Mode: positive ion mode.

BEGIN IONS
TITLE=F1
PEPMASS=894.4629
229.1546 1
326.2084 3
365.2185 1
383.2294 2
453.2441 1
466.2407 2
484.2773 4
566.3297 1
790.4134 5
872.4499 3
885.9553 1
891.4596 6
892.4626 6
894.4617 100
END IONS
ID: Not annotated. Retention time: 350 s.

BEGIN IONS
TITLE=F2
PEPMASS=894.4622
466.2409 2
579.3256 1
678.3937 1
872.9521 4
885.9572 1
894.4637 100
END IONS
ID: Not annotated. Retention time: 358 s.

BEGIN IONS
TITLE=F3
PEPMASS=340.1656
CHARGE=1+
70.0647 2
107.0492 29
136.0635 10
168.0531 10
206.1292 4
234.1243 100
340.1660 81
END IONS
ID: C19H22N3O3+; most likely C19H21N3O3 as [M+H]+. No structure assigned. Retention time: 362 s.
Assigned peaks: m/z 107.0492 C7H7O+ | m/z 234.1243 C12H16N3O2+ (loss of C7H6O) | m/z 340.1660 precursor

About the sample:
Organism or sample type: Burkholderia thailandensis
Mass spectrometer: impact II
Preparation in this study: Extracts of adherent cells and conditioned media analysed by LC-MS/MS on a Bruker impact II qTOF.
Strain: E264
Material: bacterial culture extract
Dataset: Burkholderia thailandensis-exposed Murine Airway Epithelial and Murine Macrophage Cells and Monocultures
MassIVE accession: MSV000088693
